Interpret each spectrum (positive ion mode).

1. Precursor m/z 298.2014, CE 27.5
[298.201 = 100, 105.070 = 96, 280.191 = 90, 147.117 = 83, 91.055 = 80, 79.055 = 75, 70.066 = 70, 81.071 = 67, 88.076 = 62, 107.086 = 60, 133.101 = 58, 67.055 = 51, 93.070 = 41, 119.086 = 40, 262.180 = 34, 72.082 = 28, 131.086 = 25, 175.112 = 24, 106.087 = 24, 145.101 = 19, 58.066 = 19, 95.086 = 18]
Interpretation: C16H28NO4+; most likely C16H27NO4 as [M+H]+. No structure assigned. Estimated probability 0.84.
Peaks:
  m/z 58.066 C3H8N+
  m/z 67.055 C5H7+
  m/z 70.066 C4H8N+
  m/z 72.082 C4H10N+
  m/z 79.055 C6H7+
  m/z 81.071 C6H9+
  m/z 88.076 C4H10NO+
  m/z 91.055 C7H7+
  m/z 93.070 C7H9+
  m/z 95.086 C7H11+
  m/z 105.070 C8H9+
  m/z 106.087 C4H12NO2+
  m/z 107.086 C8H11+
  m/z 119.086 C9H11+
  m/z 131.086 C10H11+
  m/z 133.101 C10H13+
  m/z 145.101 C11H13+
  m/z 147.117 C11H15+
  m/z 262.180 C16H24NO2+ loss of 2 H2O
  m/z 280.191 C16H26NO3+ loss of H2O
  m/z 298.201 precursor

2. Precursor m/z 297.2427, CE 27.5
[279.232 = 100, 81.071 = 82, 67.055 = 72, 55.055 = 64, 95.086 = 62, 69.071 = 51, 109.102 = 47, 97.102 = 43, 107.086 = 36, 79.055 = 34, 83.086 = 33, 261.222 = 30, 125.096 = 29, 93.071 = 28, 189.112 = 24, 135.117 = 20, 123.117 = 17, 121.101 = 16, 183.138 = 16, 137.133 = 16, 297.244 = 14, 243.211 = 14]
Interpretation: Composition C18H33O3+; not identified further. Estimated probability 1.00.
Peaks:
  m/z 55.055 C4H7+
  m/z 67.055 C5H7+
  m/z 69.071 C5H9+
  m/z 79.055 C6H7+
  m/z 81.071 C6H9+
  m/z 83.086 C6H11+
  m/z 93.071 C7H9+
  m/z 95.086 C7H11+
  m/z 97.102 C7H13+
  m/z 107.086 C8H11+
  m/z 109.102 C8H13+
  m/z 121.101 C9H13+
  m/z 123.117 C9H15+
  m/z 125.096 C8H13O+
  m/z 135.117 C10H15+
  m/z 137.133 C10H17+
  m/z 183.138 C11H19O2+
  m/z 243.211 C18H27+ loss of 3 H2O
  m/z 261.222 C18H29O+ loss of 2 H2O
  m/z 279.232 C18H31O2+ loss of H2O
  m/z 297.244 precursor

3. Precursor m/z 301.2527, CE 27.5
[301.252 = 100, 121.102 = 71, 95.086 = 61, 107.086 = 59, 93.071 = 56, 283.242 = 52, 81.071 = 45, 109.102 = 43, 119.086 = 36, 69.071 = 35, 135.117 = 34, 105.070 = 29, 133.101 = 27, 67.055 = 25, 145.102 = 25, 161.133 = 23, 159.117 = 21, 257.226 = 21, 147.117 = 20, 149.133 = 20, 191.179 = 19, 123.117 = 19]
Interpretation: Composition C21H33O+; not identified further. Estimated probability 0.99.
Peaks:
  m/z 67.055 C5H7+
  m/z 69.071 C5H9+
  m/z 81.071 C6H9+
  m/z 93.071 C7H9+
  m/z 95.086 C7H11+
  m/z 105.070 C8H9+
  m/z 107.086 C8H11+
  m/z 109.102 C8H13+
  m/z 119.086 C9H11+
  m/z 121.102 C9H13+
  m/z 123.117 C9H15+
  m/z 133.101 C10H13+
  m/z 135.117 C10H15+
  m/z 145.102 C11H13+
  m/z 147.117 C11H15+
  m/z 149.133 C11H17+
  m/z 159.117 C12H15+
  m/z 161.133 C12H17+
  m/z 191.179 C14H23+
  m/z 283.242 C21H31+ loss of H2O
  m/z 301.252 precursor

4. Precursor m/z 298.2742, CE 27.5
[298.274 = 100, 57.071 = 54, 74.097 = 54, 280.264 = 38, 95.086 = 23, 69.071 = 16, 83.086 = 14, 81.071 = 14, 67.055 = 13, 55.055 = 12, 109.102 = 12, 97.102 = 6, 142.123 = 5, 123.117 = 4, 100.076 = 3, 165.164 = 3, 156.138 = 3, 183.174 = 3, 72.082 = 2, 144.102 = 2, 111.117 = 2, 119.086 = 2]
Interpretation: Composition C18H36NO2+; not identified further. Estimated probability 1.00.
Peaks:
  m/z 55.055 C4H7+
  m/z 57.071 C4H9+
  m/z 67.055 C5H7+
  m/z 69.071 C5H9+
  m/z 72.082 C4H10N+
  m/z 74.097 C4H12N+
  m/z 81.071 C6H9+
  m/z 83.086 C6H11+
  m/z 95.086 C7H11+
  m/z 97.102 C7H13+
  m/z 100.076 C5H10NO+
  m/z 109.102 C8H13+
  m/z 123.117 C9H15+
  m/z 142.123 C8H16NO+
  m/z 156.138 C9H18NO+
  m/z 165.164 C12H21+
  m/z 183.174 C12H23O+
  m/z 280.264 C18H34NO+ loss of H2O
  m/z 298.274 precursor

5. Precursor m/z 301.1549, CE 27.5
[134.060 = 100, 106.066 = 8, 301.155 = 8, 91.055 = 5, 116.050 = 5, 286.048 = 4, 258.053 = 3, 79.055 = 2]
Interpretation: C17H21N2O3+; most likely C17H20N2O3 as [M+H]+. No structure assigned. Estimated probability 0.79.
Possible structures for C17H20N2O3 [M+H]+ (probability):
  CNc1ccccc1C(=O)NCCc1ccc(O)c(OC)c1 (in silico): 17%
  none of these: 83%
Peaks:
  m/z 91.055 C7H7+
  m/z 106.066 C7H8N+
  m/z 116.050 C8H6N+
  m/z 134.060 C8H8NO+
  m/z 301.155 precursor

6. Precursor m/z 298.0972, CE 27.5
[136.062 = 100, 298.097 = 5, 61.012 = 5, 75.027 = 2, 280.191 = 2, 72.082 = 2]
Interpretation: Level 2: 5'-methylthioadenosine | C11H15N5O3S | [M+H]+ | CSCC1OC(n2cnc3c(N)ncnc32)C(O)C1O. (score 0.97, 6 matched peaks).
Peaks:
  m/z 61.012 C2H5S+
  m/z 75.027 C3H7S+
  m/z 136.062 C5H6N5+ protonated adenine
  m/z 298.097 precursor

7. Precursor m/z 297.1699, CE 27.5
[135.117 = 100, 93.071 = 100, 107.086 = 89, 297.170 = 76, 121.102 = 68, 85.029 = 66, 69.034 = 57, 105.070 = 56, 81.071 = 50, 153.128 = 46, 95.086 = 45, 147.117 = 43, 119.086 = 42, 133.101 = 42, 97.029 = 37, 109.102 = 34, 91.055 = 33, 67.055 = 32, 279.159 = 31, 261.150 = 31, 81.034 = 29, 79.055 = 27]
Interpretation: Composition C16H25O5+; not identified further. Estimated probability 1.00.
Peaks:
  m/z 67.055 C5H7+
  m/z 69.034 C4H5O+
  m/z 79.055 C6H7+
  m/z 81.034 C5H5O+
  m/z 81.071 C6H9+
  m/z 85.029 C4H5O2+
  m/z 91.055 C7H7+
  m/z 93.071 C7H9+
  m/z 95.086 C7H11+
  m/z 97.029 C5H5O2+
  m/z 105.070 C8H9+
  m/z 107.086 C8H11+
  m/z 109.102 C8H13+
  m/z 119.086 C9H11+
  m/z 121.102 C9H13+
  m/z 133.101 C10H13+
  m/z 135.117 C10H15+
  m/z 147.117 C11H15+
  m/z 153.128 C10H17O+
  m/z 261.150 C16H21O3+ loss of 2 H2O
  m/z 279.159 C16H23O4+ loss of H2O
  m/z 297.170 precursor

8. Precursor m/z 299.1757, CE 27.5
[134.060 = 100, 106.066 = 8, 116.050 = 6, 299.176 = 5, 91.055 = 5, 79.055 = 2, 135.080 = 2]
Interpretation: Composition C18H23N2O2+; not identified further. Estimated probability 0.97.
Peaks:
  m/z 91.055 C7H7+
  m/z 106.066 C7H8N+
  m/z 116.050 C8H6N+
  m/z 134.060 C8H8NO+
  m/z 299.176 precursor

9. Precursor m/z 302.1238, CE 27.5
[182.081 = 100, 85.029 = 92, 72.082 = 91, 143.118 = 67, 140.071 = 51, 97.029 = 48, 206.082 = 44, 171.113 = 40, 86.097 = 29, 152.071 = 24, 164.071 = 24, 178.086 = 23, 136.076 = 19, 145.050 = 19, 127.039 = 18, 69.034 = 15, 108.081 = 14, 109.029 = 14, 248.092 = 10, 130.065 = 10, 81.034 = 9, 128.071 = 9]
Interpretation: C13H20NO7+; most likely C13H19NO7 as [M+H]+. No structure assigned. Estimated probability 0.91.
Possible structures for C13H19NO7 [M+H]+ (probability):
  CCC1=C(C)C(=O)N(C2OC(CO)C(O)C(O)C2O)C1=O: 26%
  none of these: 74%
Peaks:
  m/z 69.034 C4H5O+
  m/z 72.082 C4H10N+
  m/z 81.034 C5H5O+
  m/z 85.029 C4H5O2+
  m/z 86.097 C5H12N+
  m/z 97.029 C5H5O2+
  m/z 108.081 C7H10N+
  m/z 109.029 C6H5O2+
  m/z 127.039 C6H7O3+
  m/z 128.071 C6H10NO2+
  m/z 130.065 C9H8N+
  m/z 136.076 C8H10NO+
  m/z 140.071 C7H10NO2+
  m/z 145.050 C6H9O4+
  m/z 152.071 C8H10NO2+
  m/z 164.071 C9H10NO2+
  m/z 178.086 C10H12NO2+
  m/z 182.081 C9H12NO3+
  m/z 206.082 C11H12NO3+ loss of C2H8O4
  m/z 248.092 C13H14NO4+ loss of 3 H2O

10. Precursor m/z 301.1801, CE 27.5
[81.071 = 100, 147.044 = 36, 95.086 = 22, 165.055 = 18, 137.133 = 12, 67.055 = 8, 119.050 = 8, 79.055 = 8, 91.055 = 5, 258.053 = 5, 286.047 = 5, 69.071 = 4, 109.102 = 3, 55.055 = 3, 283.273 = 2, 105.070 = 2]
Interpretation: C19H25O3+; most likely C19H24O3 as [M+H]+. No structure assigned. Estimated probability 0.94.
Possible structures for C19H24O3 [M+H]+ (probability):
  CC1(C)C2CCC1(C)C(OC(=O)C=Cc1ccc(O)cc1)C2: 35%
  CC12CCC(C(OC(=O)C=Cc3ccc(O)cc3)C1)C2(C)C: 17%
  CC12CCC(C1)C(C)(C)C2OC(=O)C=Cc1ccc(O)cc1: 6%
  none of these: 42%
Peaks:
  m/z 67.055 C5H7+
  m/z 79.055 C6H7+
  m/z 81.071 C6H9+
  m/z 91.055 C7H7+
  m/z 95.086 C7H11+
  m/z 119.050 C8H7O+
  m/z 137.133 C10H17+
  m/z 147.044 C9H7O2+
  m/z 165.055 C9H9O3+

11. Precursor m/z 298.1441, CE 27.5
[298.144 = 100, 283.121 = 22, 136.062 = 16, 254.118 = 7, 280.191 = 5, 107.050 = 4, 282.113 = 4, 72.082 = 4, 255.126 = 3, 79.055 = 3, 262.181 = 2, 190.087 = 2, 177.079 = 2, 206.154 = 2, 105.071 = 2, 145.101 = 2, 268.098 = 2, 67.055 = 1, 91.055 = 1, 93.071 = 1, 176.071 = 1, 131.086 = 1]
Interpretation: Composition C18H20NO3+; not identified further. Estimated probability 1.00.
Possible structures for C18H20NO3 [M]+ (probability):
  COc1cc2c(cc1O)C(Cc1ccc(O)cc1)=[N+](C)CC2: 18%
  COc1cc2c(cc1O)CC[N+](C)=C2Cc1ccc(O)cc1: 8%
  none of these: 74%
Peaks:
  m/z 67.055 C5H7+
  m/z 72.082 C4H10N+
  m/z 79.055 C6H7+
  m/z 91.055 C7H7+
  m/z 93.071 C7H9+
  m/z 105.071 C8H9+
  m/z 107.050 C7H7O+
  m/z 131.086 C10H11+
  m/z 145.101 C11H13+
  m/z 176.071 C10H10NO2+
  m/z 190.087 C11H12NO2+
  m/z 254.118 C16H16NO2+ loss of C2H4O
  m/z 255.126 C16H17NO2+•
  m/z 268.098 C16H14NO3+ loss of C2H6
  m/z 282.113 C17H16NO3+ loss of CH4
  m/z 283.121 C17H17NO3+•
  m/z 298.144 precursor

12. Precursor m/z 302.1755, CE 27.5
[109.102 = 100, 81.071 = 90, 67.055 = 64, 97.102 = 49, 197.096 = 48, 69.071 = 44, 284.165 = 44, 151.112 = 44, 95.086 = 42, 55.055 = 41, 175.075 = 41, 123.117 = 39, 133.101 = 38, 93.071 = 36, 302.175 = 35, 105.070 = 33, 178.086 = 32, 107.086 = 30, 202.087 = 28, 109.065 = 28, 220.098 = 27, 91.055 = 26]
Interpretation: Composition C18H24NO3+; not identified further. Estimated probability 0.99.
Peaks:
  m/z 55.055 C4H7+
  m/z 67.055 C5H7+
  m/z 69.071 C5H9+
  m/z 81.071 C6H9+
  m/z 91.055 C7H7+
  m/z 93.071 C7H9+
  m/z 95.086 C7H11+
  m/z 97.102 C7H13+
  m/z 105.070 C8H9+
  m/z 107.086 C8H11+
  m/z 109.065 C7H9O+
  m/z 109.102 C8H13+
  m/z 123.117 C9H15+
  m/z 133.101 C10H13+
  m/z 151.112 C10H15O+
  m/z 175.075 C11H11O2+
  m/z 178.086 C10H12NO2+
  m/z 197.096 C14H13O+
  m/z 202.087 C12H12NO2+
  m/z 220.098 C12H14NO3+ loss of C6H10
  m/z 284.165 C18H22NO2+ loss of H2O
  m/z 302.175 precursor

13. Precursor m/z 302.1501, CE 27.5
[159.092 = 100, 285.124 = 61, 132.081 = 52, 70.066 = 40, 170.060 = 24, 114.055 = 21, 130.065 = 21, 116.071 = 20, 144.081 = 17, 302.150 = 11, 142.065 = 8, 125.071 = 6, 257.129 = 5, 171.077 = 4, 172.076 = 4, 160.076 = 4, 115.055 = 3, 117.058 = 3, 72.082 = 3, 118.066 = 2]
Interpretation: C16H19N3O3, [M+H]+: trp-pro or an isomer (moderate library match). NC(Cc1c[nH]c2ccccc12)C(=O)N1CCCC1C(=O)O. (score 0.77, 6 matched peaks).
Peaks:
  m/z 132.081 C9H10N+
  m/z 144.081 C10H10N+
  m/z 159.092 C10H11N2+
  m/z 170.060 C11H8NO+
  m/z 257.129 C15H17N2O2+ loss of CH3NO
  m/z 285.124 C16H17N2O3+ loss of NH3
  m/z 302.150 precursor

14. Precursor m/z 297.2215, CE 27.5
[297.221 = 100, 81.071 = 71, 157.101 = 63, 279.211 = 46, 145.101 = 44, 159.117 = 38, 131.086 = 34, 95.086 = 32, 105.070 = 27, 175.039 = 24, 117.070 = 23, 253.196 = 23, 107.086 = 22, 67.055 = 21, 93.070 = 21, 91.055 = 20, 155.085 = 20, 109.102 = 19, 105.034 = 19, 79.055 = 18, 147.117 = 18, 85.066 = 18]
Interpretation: Composition C21H29O+; not identified further. Estimated probability 1.00.
Peaks:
  m/z 67.055 C5H7+
  m/z 79.055 C6H7+
  m/z 81.071 C6H9+
  m/z 85.066 C5H9O+
  m/z 91.055 C7H7+
  m/z 93.070 C7H9+
  m/z 95.086 C7H11+
  m/z 105.034 C7H5O+
  m/z 105.070 C8H9+
  m/z 107.086 C8H11+
  m/z 109.102 C8H13+
  m/z 117.070 C9H9+
  m/z 131.086 C10H11+
  m/z 145.101 C11H13+
  m/z 147.117 C11H15+
  m/z 155.085 C12H11+
  m/z 157.101 C12H13+
  m/z 159.117 C12H15+
  m/z 253.196 C19H25+ loss of C2H4O
  m/z 279.211 C21H27+ loss of H2O
  m/z 297.221 precursor

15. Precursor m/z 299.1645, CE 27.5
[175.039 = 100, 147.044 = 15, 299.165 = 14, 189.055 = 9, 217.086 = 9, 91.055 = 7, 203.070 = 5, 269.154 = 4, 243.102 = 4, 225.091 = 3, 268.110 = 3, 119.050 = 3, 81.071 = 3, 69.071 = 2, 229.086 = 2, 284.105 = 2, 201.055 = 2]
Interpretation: Tentative: 8-geranylumbelliferone (C19H22O3, [M+H]+), CC(C)=CCCC(C)=CCc1c(O)ccc2ccc(=O)oc12, or a close isomer. Could also be ostruthin (CC(C)=CCCC(C)=CCc1cc2ccc(=O)oc2cc1O). Class: Prenol lipids. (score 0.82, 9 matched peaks).
Peaks:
  m/z 91.055 C7H7+
  m/z 119.050 C8H7O+
  m/z 147.044 C9H7O2+
  m/z 175.039 C10H7O3+
  m/z 189.055 C11H9O3+
  m/z 201.055 C12H9O3+ loss of C7H14
  m/z 203.070 C12H11O3+ loss of C7H12
  m/z 217.086 C13H13O3+ loss of C6H10
  m/z 229.086 C14H13O3+ loss of C5H10
  m/z 243.102 C15H15O3+ loss of C4H8
  m/z 299.165 precursor

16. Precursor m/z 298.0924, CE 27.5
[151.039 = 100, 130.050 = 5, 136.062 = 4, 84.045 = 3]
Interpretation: Composition C13H16NO7+; not identified further. Class: Carboxylic acids and derivatives. Estimated probability 1.00.
Peaks:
  m/z 130.050 C5H8NO3+
  m/z 151.039 C8H7O3+

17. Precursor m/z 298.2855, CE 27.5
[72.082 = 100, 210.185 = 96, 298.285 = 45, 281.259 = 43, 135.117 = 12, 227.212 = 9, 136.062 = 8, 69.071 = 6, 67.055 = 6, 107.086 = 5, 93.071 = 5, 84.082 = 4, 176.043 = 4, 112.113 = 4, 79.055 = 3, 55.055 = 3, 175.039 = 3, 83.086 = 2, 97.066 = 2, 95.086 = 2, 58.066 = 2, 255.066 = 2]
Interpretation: C17H36N3O+; most likely C17H35N3O as [M+H]+. No structure assigned. Estimated probability 0.90.
Peaks:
  m/z 67.055 C5H7+
  m/z 69.071 C5H9+
  m/z 72.082 C4H10N+
  m/z 93.071 C7H9+
  m/z 107.086 C8H11+
  m/z 135.117 C10H15+
  m/z 210.185 C13H24NO+ loss of C4H12N2
  m/z 227.212 C13H27N2O+ loss of C4H9N
  m/z 281.259 C17H33N2O+ loss of NH3
  m/z 298.285 precursor

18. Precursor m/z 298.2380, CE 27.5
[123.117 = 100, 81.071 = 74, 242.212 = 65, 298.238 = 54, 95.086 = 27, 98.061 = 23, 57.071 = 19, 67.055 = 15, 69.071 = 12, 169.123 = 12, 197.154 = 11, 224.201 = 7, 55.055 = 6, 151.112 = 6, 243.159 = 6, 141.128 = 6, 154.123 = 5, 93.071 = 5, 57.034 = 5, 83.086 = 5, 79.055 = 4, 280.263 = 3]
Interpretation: Composition C17H32NO3+; not identified further. Estimated probability 0.98.
Peaks:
  m/z 55.055 C4H7+
  m/z 57.034 C3H5O+
  m/z 57.071 C4H9+
  m/z 67.055 C5H7+
  m/z 69.071 C5H9+
  m/z 81.071 C6H9+
  m/z 83.086 C6H11+
  m/z 93.071 C7H9+
  m/z 95.086 C7H11+
  m/z 98.061 C5H8NO+
  m/z 123.117 C9H15+
  m/z 141.128 C9H17O+
  m/z 151.112 C10H15O+
  m/z 154.123 C9H16NO+
  m/z 169.123 C10H17O2+
  m/z 197.154 C12H21O2+
  m/z 224.201 C14H26NO+ loss of C3H6O2
  m/z 242.212 C14H28NO2+ loss of C3H4O
  m/z 298.238 precursor

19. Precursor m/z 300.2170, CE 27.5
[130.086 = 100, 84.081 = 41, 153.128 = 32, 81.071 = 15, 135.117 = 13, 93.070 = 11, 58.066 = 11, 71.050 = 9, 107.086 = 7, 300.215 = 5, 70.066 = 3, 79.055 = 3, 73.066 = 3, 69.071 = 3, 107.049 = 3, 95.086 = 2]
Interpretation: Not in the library, but it fragments like 3-hydroxydecanoyl leucine (CCCCCCCC(O)CC(=O)NC(CC(C)C)C(=O)O) offset by -2.0157 = -H2. 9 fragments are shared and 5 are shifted. Likely C16H29NO4, observed as [M+H]+. Treat the relationship as a lead only. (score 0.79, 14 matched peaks).
Peaks:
  m/z 69.071 C5H9+
  m/z 79.055 C6H7+
  m/z 81.071 C6H9+
  m/z 84.081 C5H10N+
  m/z 93.070 C7H9+
  m/z 95.086 C7H11+
  m/z 107.086 C8H11+
  m/z 130.086 C6H12NO2+
  m/z 135.117 C10H15+
  m/z 153.128 C10H17O+
  m/z 300.215 precursor

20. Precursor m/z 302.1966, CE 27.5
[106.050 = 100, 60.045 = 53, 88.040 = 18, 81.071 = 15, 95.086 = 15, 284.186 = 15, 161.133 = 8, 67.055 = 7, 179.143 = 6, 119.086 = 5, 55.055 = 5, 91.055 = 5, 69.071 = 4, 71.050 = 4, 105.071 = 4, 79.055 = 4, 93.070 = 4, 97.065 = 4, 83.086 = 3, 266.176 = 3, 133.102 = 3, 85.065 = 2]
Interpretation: C15H28NO5+; most likely C15H27NO5 as [M+H]+. No structure assigned. Estimated probability 0.95.
Peaks:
  m/z 55.055 C4H7+
  m/z 60.045 C2H6NO+
  m/z 67.055 C5H7+
  m/z 69.071 C5H9+
  m/z 71.050 C4H7O+
  m/z 81.071 C6H9+
  m/z 88.040 C3H6NO2+
  m/z 91.055 C7H7+
  m/z 95.086 C7H11+
  m/z 106.050 C3H8NO3+
  m/z 119.086 C9H11+
  m/z 161.133 C12H17+
  m/z 179.143 C12H19O+
  m/z 284.186 C15H26NO4+ loss of H2O

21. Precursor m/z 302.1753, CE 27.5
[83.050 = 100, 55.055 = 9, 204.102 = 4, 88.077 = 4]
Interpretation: Composition C18H24NO3+; not identified further. Estimated probability 0.99.
Peaks:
  m/z 55.055 C4H7+
  m/z 83.050 C5H7O+
  m/z 204.102 C12H14NO2+ loss of C6H10O

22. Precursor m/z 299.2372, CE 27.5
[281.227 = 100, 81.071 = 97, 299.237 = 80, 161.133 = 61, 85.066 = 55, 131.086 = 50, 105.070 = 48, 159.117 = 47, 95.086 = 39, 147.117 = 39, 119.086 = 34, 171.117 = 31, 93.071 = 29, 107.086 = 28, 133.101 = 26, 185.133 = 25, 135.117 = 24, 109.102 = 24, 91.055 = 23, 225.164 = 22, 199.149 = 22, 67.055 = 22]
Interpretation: [M+H-H2O]+ of pregnenolone (C21H32O2); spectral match. CC(=O)C1CCC2C3CC=C4CC(O)CCC4(C)C3CCC12C. Belongs to Lipids and lipid-like molecules > Steroids and steroid derivatives.
Peaks:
  m/z 81.071 C6H9+
  m/z 85.066 C5H9O+
  m/z 91.055 C7H7+
  m/z 93.071 C7H9+
  m/z 95.086 C7H11+
  m/z 105.070 C8H9+
  m/z 107.086 C8H11+
  m/z 109.102 C8H13+
  m/z 119.086 C9H11+
  m/z 131.086 C10H11+
  m/z 133.101 C10H13+
  m/z 135.117 C10H15+
  m/z 147.117 C11H15+
  m/z 159.117 C12H15+
  m/z 161.133 C12H17+
  m/z 171.117 C13H15+
  m/z 185.133 C14H17+
  m/z 199.149 C15H19+
  m/z 225.164 C17H21+ loss of C4H10O
  m/z 281.227 C21H29+ loss of H2O
  m/z 299.237 precursor

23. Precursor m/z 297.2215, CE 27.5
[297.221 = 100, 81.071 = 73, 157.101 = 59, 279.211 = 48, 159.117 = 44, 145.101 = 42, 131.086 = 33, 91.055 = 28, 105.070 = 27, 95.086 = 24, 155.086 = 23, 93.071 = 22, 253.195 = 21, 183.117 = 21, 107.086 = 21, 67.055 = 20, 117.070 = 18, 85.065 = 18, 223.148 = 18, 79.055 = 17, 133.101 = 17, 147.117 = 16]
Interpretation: Composition C21H29O+; not identified further. Class: Steroids and steroid derivatives. Estimated probability 1.00.
Peaks:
  m/z 67.055 C5H7+
  m/z 79.055 C6H7+
  m/z 81.071 C6H9+
  m/z 85.065 C5H9O+
  m/z 91.055 C7H7+
  m/z 93.071 C7H9+
  m/z 95.086 C7H11+
  m/z 105.070 C8H9+
  m/z 107.086 C8H11+
  m/z 117.070 C9H9+
  m/z 131.086 C10H11+
  m/z 133.101 C10H13+
  m/z 145.101 C11H13+
  m/z 147.117 C11H15+
  m/z 155.086 C12H11+
  m/z 157.101 C12H13+
  m/z 159.117 C12H15+
  m/z 183.117 C14H15+
  m/z 223.148 C17H19+ loss of C4H10O
  m/z 253.195 C19H25+ loss of C2H4O
  m/z 279.211 C21H27+ loss of H2O
  m/z 297.221 precursor

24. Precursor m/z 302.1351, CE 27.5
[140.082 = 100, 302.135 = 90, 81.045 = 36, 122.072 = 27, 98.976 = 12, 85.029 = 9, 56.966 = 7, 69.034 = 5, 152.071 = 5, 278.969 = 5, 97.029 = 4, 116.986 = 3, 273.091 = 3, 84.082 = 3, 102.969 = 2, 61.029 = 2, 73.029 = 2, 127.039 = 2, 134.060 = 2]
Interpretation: C12H20N3O6+; most likely C12H19N3O6 as [M+H]+. No structure assigned. Class: Organooxygen compounds. Estimated probability 0.94.
Possible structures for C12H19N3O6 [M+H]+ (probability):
  Cc1ncc(COC2OC(CO)C(O)C(O)C2O)c(N)n1 (in silico): 16%
  none of these: 84%
Peaks:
  m/z 69.034 C4H5O+
  m/z 81.045 C4H5N2+
  m/z 85.029 C4H5O2+
  m/z 97.029 C5H5O2+
  m/z 122.072 C6H8N3+
  m/z 140.082 C6H10N3O+
  m/z 152.071 C8H10NO2+
  m/z 302.135 precursor

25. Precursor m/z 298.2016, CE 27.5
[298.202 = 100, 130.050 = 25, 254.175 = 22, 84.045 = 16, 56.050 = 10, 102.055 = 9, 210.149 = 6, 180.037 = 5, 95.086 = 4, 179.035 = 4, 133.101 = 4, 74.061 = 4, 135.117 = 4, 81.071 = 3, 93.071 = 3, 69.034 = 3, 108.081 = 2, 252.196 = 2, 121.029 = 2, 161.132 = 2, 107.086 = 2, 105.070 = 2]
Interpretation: Composition C16H28NO4+; not identified further. Estimated probability 1.00.
Peaks:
  m/z 56.050 C3H6N+
  m/z 69.034 C4H5O+
  m/z 74.061 C3H8NO+
  m/z 81.071 C6H9+
  m/z 84.045 C4H6NO+
  m/z 93.071 C7H9+
  m/z 95.086 C7H11+
  m/z 102.055 C4H8NO2+
  m/z 105.070 C8H9+
  m/z 107.086 C8H11+
  m/z 108.081 C7H10N+
  m/z 121.029 C7H5O2+
  m/z 130.050 C5H8NO3+
  m/z 133.101 C10H13+
  m/z 135.117 C10H15+
  m/z 161.132 C12H17+
  m/z 210.149 C12H20NO2+ loss of C4H8O2
  m/z 252.196 C15H26NO2+ loss of CH2O2
  m/z 254.175 C14H24NO3+ loss of C2H4O
  m/z 298.202 precursor

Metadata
Species named by the depositors: Zanthoxylum armatum
Acquired on: Q Exactive
Data set: Reference metabolome of Zanthoxylum armatum, several tissues, redundant spectra removed
